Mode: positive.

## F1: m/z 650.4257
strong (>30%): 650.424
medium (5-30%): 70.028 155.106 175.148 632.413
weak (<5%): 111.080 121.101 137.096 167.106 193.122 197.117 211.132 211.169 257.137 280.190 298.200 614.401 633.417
Ion formula probably C36H60NO9+. Estimated probability 0.61. tR 452 s.
Fragment ions: 70.028 = C3H4NO+ | 111.080 = C7H11O+ | 121.101 = C9H13+ | 137.096 = C9H13O+ | 155.106 = C9H15O2+ | 167.106 = C10H15O2+ | 175.148 = C13H19+ | 193.122 = C12H17O2+ | 197.117 = C11H17O3+ | 211.132 = C12H19O3+ | 211.169 = C13H23O2+ | 257.137 = C13H21O5+ | 280.190 = C16H26NO3+ | 298.200 = C16H28NO4+ | 614.401 = C36H56NO7+ loss of 2 H2O | 632.413 = C36H58NO8+ loss of H2O | 650.424 = C36H60NO9+ (precursor)

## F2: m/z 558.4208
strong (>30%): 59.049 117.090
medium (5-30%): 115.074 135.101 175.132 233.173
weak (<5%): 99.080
PPG (9), CC(O)COC(C)COC(C)COC(C)COC(C)COC(C)COC(C)COC(C)COC(C)CO; C27H56O10, [M+NH4]+. No standard was run. Estimated probability 0.93. tR 472 s.
Fragment ions: 59.049 = C3H7O+ | 99.080 = C6H11O+ | 115.074 = C6H11O2+ | 117.090 = C6H13O2+ | 135.101 = C6H15O3+ | 175.132 = C9H19O3+ | 233.173 = C12H25O4+
Possible structures for C27H56O10 [M+NH4]+ (probability): 93% PPG (9), CC(O)COC(C)COC(C)COC(C)COC(C)COC(C)COC(C)COC(C)COC(C)CO | 7% none of these

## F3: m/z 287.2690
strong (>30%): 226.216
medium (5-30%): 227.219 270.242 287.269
C16H35N2O2+; most likely C16H34N2O2 as [M+H]+. No structure assigned. Estimated probability 0.99. tR 436 s.
Fragment ions: 226.216 = C14H28NO+ loss of C2H7NO | 270.242 = C16H32NO2+ loss of NH3 | 287.269 = C16H35N2O2+ (precursor)
Possible structures for C16H34N2O2 [M+H]+ (probability): 47% N-[2-(2-hydroxyethylamino)ethyl]dodecanamide, CCCCCCCCCCCC(=O)NCCNCCO | 5% N-(2-aminoethyl)-N-(2-hydroxyethyl)dodecanamide, CCCCCCCCCCCC(=O)N(CCN)CCO | 48% none of these

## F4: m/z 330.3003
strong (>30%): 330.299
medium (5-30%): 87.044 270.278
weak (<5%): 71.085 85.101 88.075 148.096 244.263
Composition C19H40NO3+; not identified further. Estimated probability 0.98. tR 493 s.
Fragment ions: 71.085 = C5H11+ | 85.101 = C6H13+ | 87.044 = C4H7O2+ | 88.075 = C4H10NO+ | 148.096 = C6H14NO3+ | 244.263 = C15H34NO+ loss of C4H6O2 | 270.278 = C17H36NO+ loss of C2H4O2 | 330.299 = C19H40NO3+ (precursor)
Possible structures for C19H39NO3 [M+H]+ (probability): 14% CCCCCCCCCCCCCN(CCO)CCOC(C)=O (in silico) | 86% none of these

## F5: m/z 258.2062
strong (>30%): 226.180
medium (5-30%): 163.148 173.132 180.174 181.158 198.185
C14H28NO3+; most likely C14H27NO3 as [M+H]+. No structure assigned. Class: Fatty Acyls. Estimated probability 0.97. tR 485 s.
Fragment ions: 163.148 = C12H19+ loss of C2H9NO3 | 173.132 = C13H17+ loss of CH11NO3 | 180.174 = C12H22N+ loss of C2H6O3 | 181.158 = C12H21O+ loss of C2H7NO2 | 198.185 = C12H24NO+ loss of C2H4O2 | 226.180 = C13H24NO2+ loss of CH4O
Possible structures for C14H27NO3 [M+H]+ (probability): 9% COC(=O)CCCCCCCCCCCC(N)=O (in silico) | 3% 14-amino-14-oxotetradecanoic acid, NC(=O)CCCCCCCCCCCCC(=O)O (in silico) | 88% none of these

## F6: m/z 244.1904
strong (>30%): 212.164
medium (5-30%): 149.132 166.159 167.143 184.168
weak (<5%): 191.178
C13H26NO3+; most likely C13H25NO3 as [M+H]+. No structure assigned. Class: Fatty Acyls. Estimated probability 0.97. tR 445 s.
Fragment ions: 149.132 = C11H17+ loss of C2H9NO3 | 166.159 = C11H20N+ loss of C2H6O3 | 167.143 = C11H19O+ loss of C2H7NO2 | 184.168 = C11H22NO+ loss of C2H4O2 | 212.164 = C12H22NO2+ loss of CH4O

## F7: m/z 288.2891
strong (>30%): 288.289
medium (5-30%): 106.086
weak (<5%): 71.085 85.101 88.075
Composition C17H38NO2+; not identified further. Estimated probability 1.00. tR 461 s.
Fragment ions: 71.085 = C5H11+ | 85.101 = C6H13+ | 288.289 = C17H38NO2+ (precursor)

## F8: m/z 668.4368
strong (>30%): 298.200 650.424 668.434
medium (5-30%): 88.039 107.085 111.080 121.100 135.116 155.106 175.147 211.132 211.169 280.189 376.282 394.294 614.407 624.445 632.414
Composition C36H62NO10+; not identified further. Estimated probability 0.93. tR 439 s.
Fragment ions: 88.039 = C3H6NO2+ | 107.085 = C8H11+ | 111.080 = C7H11O+ | 121.100 = C9H13+ | 135.116 = C10H15+ | 155.106 = C9H15O2+ | 175.147 = C13H19+ | 211.132 = C12H19O3+ | 211.169 = C13H23O2+ | 280.189 = C16H26NO3+ | 298.200 = C16H28NO4+ | 376.282 = C23H38NO3+ | 394.294 = C23H40NO4+ | 624.445 = C35H62NO8+ loss of CO2 | 632.414 = C36H58NO8+ loss of 2 H2O | 650.424 = C36H60NO9+ loss of H2O | 668.434 = C36H62NO10+ (precursor)

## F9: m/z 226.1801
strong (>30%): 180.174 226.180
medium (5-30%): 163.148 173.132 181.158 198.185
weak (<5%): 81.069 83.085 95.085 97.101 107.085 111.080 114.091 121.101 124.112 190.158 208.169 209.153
Composition C13H24NO2+; not identified further. Estimated probability 1.00. tR 487 s.
Fragment ions: 81.069 = C6H9+ | 83.085 = C6H11+ | 95.085 = C7H11+ | 97.101 = C7H13+ | 107.085 = C8H11+ | 111.080 = C7H11O+ | 114.091 = C6H12NO+ | 121.101 = C9H13+ | 124.112 = C8H14N+ | 163.148 = C12H19+ loss of CH5NO2 | 173.132 = C13H17+ loss of 2 H2O + NH3 | 180.174 = C12H22N+ loss of CH2O2 | 181.158 = C12H21O+ loss of CH3NO | 190.158 = C13H20N+ loss of 2 H2O | 198.185 = C12H24NO+ loss of CO | 208.169 = C13H22NO+ loss of H2O | 209.153 = C13H21O2+ loss of NH3 | 226.180 = C13H24NO2+ (precursor)

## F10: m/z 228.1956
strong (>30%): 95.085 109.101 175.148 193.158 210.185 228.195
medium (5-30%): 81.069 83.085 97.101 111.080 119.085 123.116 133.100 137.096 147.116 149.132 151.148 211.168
Composition C13H26NO2+; not identified further. Class: Fatty Acyls. Estimated probability 1.00. tR 434 s.
Fragment ions: 81.069 = C6H9+ | 83.085 = C6H11+ | 95.085 = C7H11+ | 97.101 = C7H13+ | 109.101 = C8H13+ | 111.080 = C7H11O+ | 119.085 = C9H11+ | 123.116 = C9H15+ | 147.116 = C11H15+ loss of C2H11NO2 | 149.132 = C11H17+ loss of C2H9NO2 | 151.148 = C11H19+ loss of C2H7NO2 | 175.148 = C13H19+ loss of 2 H2O + NH3 | 193.158 = C13H21O+ loss of H2O + NH3 | 210.185 = C13H24NO+ loss of H2O | 211.168 = C13H23O2+ loss of NH3 | 228.195 = C13H26NO2+ (precursor)

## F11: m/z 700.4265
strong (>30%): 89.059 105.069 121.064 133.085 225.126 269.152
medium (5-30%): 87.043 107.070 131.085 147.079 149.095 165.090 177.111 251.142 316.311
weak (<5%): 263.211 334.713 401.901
C36H62NO12+; most likely C36H58O12 as [M+NH4]+. No structure assigned. Estimated probability 0.93. tR 518 s.
Fragment ions: 87.043 = C4H7O2+ | 89.059 = C4H9O2+ | 105.069 = C8H9+ | 107.070 = C4H11O3+ | 121.064 = C8H9O+ | 131.085 = C10H11+ | 147.079 = C10H11O+ | 149.095 = C10H13O+ | 165.090 = C10H13O2+ | 177.111 = C8H17O4+ | 225.126 = C16H17O+ | 251.142 = C18H19O+ | 269.152 = C18H21O2+

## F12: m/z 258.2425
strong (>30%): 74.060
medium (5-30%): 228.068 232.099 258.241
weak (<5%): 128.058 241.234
Composition C15H32NO2+; not identified further. Estimated probability 0.91. tR 440 s.
Fragment ions: 74.060 = C3H8NO+ | 258.241 = C15H32NO2+ (precursor)

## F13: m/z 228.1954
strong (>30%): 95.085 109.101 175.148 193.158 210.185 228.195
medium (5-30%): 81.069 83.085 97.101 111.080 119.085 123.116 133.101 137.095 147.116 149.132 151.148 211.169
Composition C13H26NO2+; not identified further. Class: Fatty Acyls. Estimated probability 1.00. tR 502 s.
Fragment ions: 81.069 = C6H9+ | 83.085 = C6H11+ | 95.085 = C7H11+ | 97.101 = C7H13+ | 109.101 = C8H13+ | 111.080 = C7H11O+ | 119.085 = C9H11+ | 123.116 = C9H15+ | 147.116 = C11H15+ loss of C2H11NO2 | 149.132 = C11H17+ loss of C2H9NO2 | 151.148 = C11H19+ loss of C2H7NO2 | 175.148 = C13H19+ loss of 2 H2O + NH3 | 193.158 = C13H21O+ loss of H2O + NH3 | 210.185 = C13H24NO+ loss of H2O | 211.169 = C13H23O2+ loss of NH3 | 228.195 = C13H26NO2+ (precursor)

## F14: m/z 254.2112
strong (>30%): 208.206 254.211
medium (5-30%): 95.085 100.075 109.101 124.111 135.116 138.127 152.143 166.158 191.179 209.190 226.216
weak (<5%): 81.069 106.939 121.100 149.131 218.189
Composition C15H28NO2+; not identified further. Estimated probability 0.96. tR 471 s.
Fragment ions: 81.069 = C6H9+ | 95.085 = C7H11+ | 100.075 = C5H10NO+ | 109.101 = C8H13+ | 121.100 = C9H13+ | 124.111 = C8H14N+ | 135.116 = C10H15+ | 138.127 = C9H16N+ | 149.131 = C11H17+ | 152.143 = C10H18N+ | 166.158 = C11H20N+ loss of C4H8O2 | 191.179 = C14H23+ loss of CH5NO2 | 208.206 = C14H26N+ loss of CH2O2 | 209.190 = C14H25O+ loss of CH3NO | 218.189 = C15H24N+ loss of 2 H2O | 226.216 = C14H28NO+ loss of CO | 254.211 = C15H28NO2+ (precursor)

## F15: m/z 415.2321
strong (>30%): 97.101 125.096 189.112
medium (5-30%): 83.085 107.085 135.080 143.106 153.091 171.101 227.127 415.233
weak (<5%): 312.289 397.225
Composition C21H35O8+; not identified further. Estimated probability 0.96. tR 426 s.
Fragment ions: 83.085 = C6H11+ | 97.101 = C7H13+ | 107.085 = C8H11+ | 125.096 = C8H13O+ | 135.080 = C9H11O+ | 143.106 = C8H15O2+ | 153.091 = C9H13O2+ | 171.101 = C9H15O3+ | 189.112 = C9H17O4+ | 227.127 = C12H19O4+ | 415.233 = C21H35O8+ (precursor)

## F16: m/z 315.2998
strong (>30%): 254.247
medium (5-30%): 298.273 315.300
C18H39N2O2+; most likely C18H38N2O2 as [M+H]+. No structure assigned. Estimated probability 0.99. tR 497 s.
Fragment ions: 254.247 = C16H32NO+ loss of C2H7NO | 298.273 = C18H36NO2+ loss of NH3 | 315.300 = C18H39N2O2+ (precursor)
Possible structures for C18H38N2O2 [M+H]+ (probability): 18% N-[2-(2-hydroxyethylamino)ethyl]tetradecanamide, CCCCCCCCCCCCCC(=O)NCCNCCO | 82% none of these

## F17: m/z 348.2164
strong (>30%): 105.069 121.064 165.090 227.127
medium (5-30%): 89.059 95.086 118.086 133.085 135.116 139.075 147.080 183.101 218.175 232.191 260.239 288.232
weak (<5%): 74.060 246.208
Composition C20H30NO4+; not identified further. Estimated probability 1.00. tR 523 s.
Fragment ions: 95.086 = C7H11+ | 105.069 = C8H9+ | 121.064 = C8H9O+ | 135.116 = C10H15+ | 139.075 = C8H11O2+ | 147.080 = C10H11O+ | 165.090 = C10H13O2+ | 183.101 = C10H15O3+ | 227.127 = C12H19O4+

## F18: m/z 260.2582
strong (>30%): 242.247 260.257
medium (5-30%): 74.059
C15H34NO2+; most likely C15H33NO2 as [M+H]+. No structure assigned. Estimated probability 0.90. tR 414 s.
Fragment ions: 74.059 = C3H8NO+ | 242.247 = C15H32NO+ loss of H2O | 260.257 = C15H34NO2+ (precursor)

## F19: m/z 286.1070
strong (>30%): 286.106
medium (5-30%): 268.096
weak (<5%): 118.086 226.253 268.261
C16H16NO4+; most likely C16H15NO4 as [M+H]+. No structure assigned. Estimated probability 0.96. tR 512 s.
Fragment ions: 268.096 = C16H14NO3+ loss of H2O | 286.106 = C16H16NO4+ (precursor)
Possible structures for C16H15NO4 [M+H]+ (probability): 49% Coumarin 343, O=C(O)c1cc2cc3c4c(c2oc1=O)CCCN4CCC3 | 51% none of these

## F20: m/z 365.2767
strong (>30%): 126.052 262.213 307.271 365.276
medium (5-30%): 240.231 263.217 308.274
Lauramidopropyl betaine, CCCCCCCCCCCC(=O)NCCC[N+](C)(C)CC(=O)[O-] or a close isomer (C19H38N2O3, [M+Na]+). Class: Carboxylic acids and derivatives. Estimated probability 0.93. tR 458 s.
Fragment ions: 126.052 = C4H9NNaO2+ | 240.231 = C15H30NO+ | 262.213 = C15H29NNaO+ | 307.271 = C17H36N2NaO+ loss of C2H2O2 | 365.276 = C19H38N2NaO3+ (precursor)
Possible structures for C19H38N2O3 [M+Na]+ (probability): 93% Lauramidopropyl betaine, CCCCCCCCCCCC(=O)NCCC[N+](C)(C)CC(=O)[O-] | 7% none of these

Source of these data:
Instrument: LTQ Orbitrap Elite
Sample metadata: run type: blank; method: positive mode DDA LC-MS/MS, LTQ Orbitrap Elite
Dataset: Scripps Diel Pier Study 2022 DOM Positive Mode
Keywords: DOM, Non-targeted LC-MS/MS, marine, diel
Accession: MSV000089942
